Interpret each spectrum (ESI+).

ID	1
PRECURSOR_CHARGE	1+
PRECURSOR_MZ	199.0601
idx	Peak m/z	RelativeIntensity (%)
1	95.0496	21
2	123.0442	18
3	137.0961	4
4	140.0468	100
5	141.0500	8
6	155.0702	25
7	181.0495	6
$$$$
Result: Putatively Syringic acid (C9H10O5, [M+H]+): c1(O)c(OC)cc(C(=O)O)cc1OC. RT = 157 s.
Peak assignments: m/z 95.0496 C6H7O+ (C3H4O4 lost); m/z 123.0442 C7H7O2+ (C2H4O3 lost); m/z 140.0468 C7H8O3+•; m/z 155.0702 C8H11O3+ (CO2 lost); m/z 181.0495 C9H9O4+ (H2O lost)

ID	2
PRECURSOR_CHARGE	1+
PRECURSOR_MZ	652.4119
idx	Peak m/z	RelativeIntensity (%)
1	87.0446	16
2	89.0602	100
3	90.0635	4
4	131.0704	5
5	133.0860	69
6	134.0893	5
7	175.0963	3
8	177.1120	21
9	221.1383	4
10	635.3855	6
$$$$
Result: Tentative: HO-PEG14-OH (C28H58O15, [M+NH4]+), OCCOCCOCCOCCOCCOCCOCCOCCOCCOCCOCCOCCOCCOCCO, or a close isomer. RT = 159 s.
Peak assignments: m/z 87.0446 C4H7O2+; m/z 89.0602 C4H9O2+; m/z 131.0704 C6H11O3+; m/z 175.0963 C8H15O4+; m/z 221.1383 C10H21O5+; m/z 635.3855 C28H59O15+ (NH3 lost)

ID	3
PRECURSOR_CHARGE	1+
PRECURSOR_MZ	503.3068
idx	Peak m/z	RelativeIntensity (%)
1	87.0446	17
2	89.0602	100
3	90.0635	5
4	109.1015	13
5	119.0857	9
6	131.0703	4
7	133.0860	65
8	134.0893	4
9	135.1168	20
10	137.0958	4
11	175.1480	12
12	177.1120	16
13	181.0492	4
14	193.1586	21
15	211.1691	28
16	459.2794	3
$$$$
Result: C22H46O12, [M+H]+: undecaethylene glycol or an isomer (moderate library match). OCCOCCOCCOCCOCCOCCOCCOCCOCCOCCOCCO. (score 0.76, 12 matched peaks). RT = 160 s.
Peak assignments: m/z 87.0446 C4H7O2+; m/z 89.0602 C4H9O2+; m/z 131.0703 C6H11O3+

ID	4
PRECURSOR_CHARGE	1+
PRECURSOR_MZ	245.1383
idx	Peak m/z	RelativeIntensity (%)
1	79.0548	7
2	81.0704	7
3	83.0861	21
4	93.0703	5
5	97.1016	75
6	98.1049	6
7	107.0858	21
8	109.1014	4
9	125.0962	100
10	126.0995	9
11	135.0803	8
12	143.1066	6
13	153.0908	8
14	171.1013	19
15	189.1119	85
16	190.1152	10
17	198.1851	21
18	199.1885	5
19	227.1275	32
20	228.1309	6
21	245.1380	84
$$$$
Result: Ion formula C12H21O5+; adduct and structure open. RT = 161 s.
Peak assignments: m/z 79.0548 C6H7+ (C6H14O5 lost); m/z 81.0704 C6H9+ (C6H12O5 lost); m/z 83.0861 C6H11+ (C6H10O5 lost); m/z 93.0703 C7H9+ (C5H12O5 lost); m/z 97.1016 C7H13+ (C5H8O5 lost); m/z 107.0858 C8H11+ (C4H10O5 lost); m/z 125.0962 C8H13O+ (C4H8O4 lost); m/z 135.0803 C9H11O+ (C3H10O4 lost); m/z 143.1066 C8H15O2+ (C4H6O3 lost); m/z 153.0908 C9H13O2+ (C3H8O3 lost); m/z 171.1013 C9H15O3+ (C3H6O2 lost); m/z 189.1119 C9H17O4+ (C3H4O lost); m/z 227.1275 C12H19O4+ (H2O lost); m/z 245.1380 C12H21O5+ precursor

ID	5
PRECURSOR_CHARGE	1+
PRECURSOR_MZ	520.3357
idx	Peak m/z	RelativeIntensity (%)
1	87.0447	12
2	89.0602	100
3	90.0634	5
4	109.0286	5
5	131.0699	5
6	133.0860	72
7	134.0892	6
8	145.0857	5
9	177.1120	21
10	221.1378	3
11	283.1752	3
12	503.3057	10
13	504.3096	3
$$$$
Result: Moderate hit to undecaethylene glycol, O(CCO)CCOCCOCCOCCOCCOCCOCCOCCOCCOCCO; C22H46O12 as [M+NH4]+. The formula is firmer than the structure. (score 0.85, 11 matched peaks). RT = 167 s.
Peak assignments: m/z 87.0447 C4H7O2+; m/z 89.0602 C4H9O2+; m/z 131.0699 C6H11O3+; m/z 221.1378 C10H21O5+; m/z 503.3057 C22H47O12+ (NH3 lost)

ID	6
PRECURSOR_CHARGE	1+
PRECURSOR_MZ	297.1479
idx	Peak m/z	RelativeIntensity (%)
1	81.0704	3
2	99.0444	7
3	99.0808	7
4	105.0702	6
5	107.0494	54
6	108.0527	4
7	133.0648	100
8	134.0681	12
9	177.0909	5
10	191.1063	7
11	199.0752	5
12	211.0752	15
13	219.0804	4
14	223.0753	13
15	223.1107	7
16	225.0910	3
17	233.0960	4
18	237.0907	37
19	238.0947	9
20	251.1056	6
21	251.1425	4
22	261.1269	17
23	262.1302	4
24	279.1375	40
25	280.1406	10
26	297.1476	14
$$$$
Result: Ion formula C19H21O3+; adduct and structure open. RT = 173 s.
Peak assignments: m/z 99.0444 C5H7O2+ (C14H14O lost); m/z 99.0808 C6H11O+ (C13H10O2 lost); m/z 105.0702 C8H9+ (C11H12O3 lost); m/z 107.0494 C7H7O+ (C12H14O2 lost); m/z 133.0648 C9H9O+ (C10H12O2 lost); m/z 177.0909 C11H13O2+ (C8H8O lost); m/z 191.1063 C12H15O2+ (C7H6O lost); m/z 199.0752 C13H11O2+ (C6H10O lost); m/z 211.0752 C14H11O2+ (C5H10O lost); m/z 219.0804 C16H11O+ (C3H10O2 lost); m/z 223.0753 C15H11O2+ (C4H10O lost); m/z 223.1107 C16H15O+ (C3H6O2 lost); m/z 233.0960 C17H13O+ (C2H8O2 lost); m/z 237.0907 C16H13O2+ (C3H8O lost); m/z 251.1056 C17H15O2+ (C2H6O lost); m/z 251.1425 C18H19O+ (CH2O2 lost); m/z 261.1269 C19H17O+ (2 H2O lost); m/z 279.1375 C19H19O2+ (H2O lost); m/z 297.1476 C19H21O3+ precursor

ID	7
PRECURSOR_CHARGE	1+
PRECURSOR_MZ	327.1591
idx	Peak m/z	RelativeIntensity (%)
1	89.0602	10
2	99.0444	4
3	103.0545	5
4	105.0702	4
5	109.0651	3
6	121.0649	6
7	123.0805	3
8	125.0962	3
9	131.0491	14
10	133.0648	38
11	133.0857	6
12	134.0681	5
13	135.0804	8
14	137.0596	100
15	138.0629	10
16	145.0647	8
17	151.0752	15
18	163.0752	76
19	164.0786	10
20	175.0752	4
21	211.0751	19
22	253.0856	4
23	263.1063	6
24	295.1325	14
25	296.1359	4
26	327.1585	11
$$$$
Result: Ion formula C20H23O4+; adduct and structure open. RT = 175 s.
Peak assignments: m/z 103.0545 C8H7+; m/z 105.0702 C8H9+; m/z 121.0649 C8H9O+; m/z 131.0491 C9H7O+ (C11H16O3 lost); m/z 133.0648 C9H9O+ (C11H14O3 lost); m/z 135.0804 C9H11O+ (C11H12O3 lost); m/z 137.0596 C8H9O2+ (C12H14O2 lost); m/z 145.0647 C10H9O+ (C10H14O3 lost); m/z 151.0752 C9H11O2+ (C11H12O2 lost); m/z 163.0752 C10H11O2+ (C10H12O2 lost); m/z 211.0751 C14H11O2+ (C6H12O2 lost); m/z 253.0856 C16H13O3+ (C4H10O lost); m/z 263.1063 C18H15O2+ (C2H8O2 lost); m/z 295.1325 C19H19O3+ (CH4O lost); m/z 327.1585 C20H23O4+ precursor
Structure candidates, most likely first: Secoisolariciresinol, COc1cc(CC(CO)C(CO)Cc2ccc(O)c(OC)c2)ccc1O as [M+H-2H2O]+, p=30%; COc1ccc2c(c1)CC(C1COc3ccc(OC)cc3C1)CO2 as [M+H]+, p=3%; other, p=67%

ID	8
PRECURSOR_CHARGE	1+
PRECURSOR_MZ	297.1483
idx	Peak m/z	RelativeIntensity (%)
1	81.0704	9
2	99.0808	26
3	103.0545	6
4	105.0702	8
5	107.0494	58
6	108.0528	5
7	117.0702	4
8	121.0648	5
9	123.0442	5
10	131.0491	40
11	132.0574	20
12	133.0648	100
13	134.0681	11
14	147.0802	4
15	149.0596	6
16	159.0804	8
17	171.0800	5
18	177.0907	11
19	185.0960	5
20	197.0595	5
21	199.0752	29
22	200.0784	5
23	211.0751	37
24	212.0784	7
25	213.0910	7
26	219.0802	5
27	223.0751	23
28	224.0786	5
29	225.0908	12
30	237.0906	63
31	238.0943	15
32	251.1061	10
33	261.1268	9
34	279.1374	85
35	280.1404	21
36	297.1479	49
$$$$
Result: Ion formula C19H21O3+; adduct and structure open. RT = 179 s.
Peak assignments: m/z 81.0704 C6H9+; m/z 99.0808 C6H11O+ (C13H10O2 lost); m/z 103.0545 C8H7+ (C11H14O3 lost); m/z 105.0702 C8H9+ (C11H12O3 lost); m/z 107.0494 C7H7O+ (C12H14O2 lost); m/z 117.0702 C9H9+ (C10H12O3 lost); m/z 121.0648 C8H9O+ (C11H12O2 lost); m/z 123.0442 C7H7O2+ (C12H14O lost); m/z 131.0491 C9H7O+ (C10H14O2 lost); m/z 132.0574 C9H8O+•; m/z 133.0648 C9H9O+ (C10H12O2 lost); m/z 149.0596 C9H9O2+ (C10H12O lost); m/z 159.0804 C11H11O+ (C8H10O2 lost); m/z 171.0800 C12H11O+ (C7H10O2 lost); m/z 177.0907 C11H13O2+ (C8H8O lost); m/z 185.0960 C13H13O+ (C6H8O2 lost); m/z 197.0595 C13H9O2+ (C6H12O lost); m/z 199.0752 C13H11O2+ (C6H10O lost); m/z 211.0751 C14H11O2+ (C5H10O lost); m/z 213.0910 C14H13O2+ (C5H8O lost); m/z 219.0802 C16H11O+ (C3H10O2 lost); m/z 223.0751 C15H11O2+ (C4H10O lost); m/z 225.0908 C15H13O2+ (C4H8O lost); m/z 237.0906 C16H13O2+ (C3H8O lost); m/z 251.1061 C17H15O2+ (C2H6O lost); m/z 261.1268 C19H17O+ (2 H2O lost); m/z 279.1374 C19H19O2+ (H2O lost); m/z 297.1479 C19H21O3+ precursor

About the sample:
Organism or sample type: Homo sapiens
Mass spectrometer: Q Exactive
Preparation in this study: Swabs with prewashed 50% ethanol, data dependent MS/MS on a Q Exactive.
Extract: 50% ethanol swab
Material: skin or object surface swab
Study: MS Group 4 Person 4.1 through 4.4
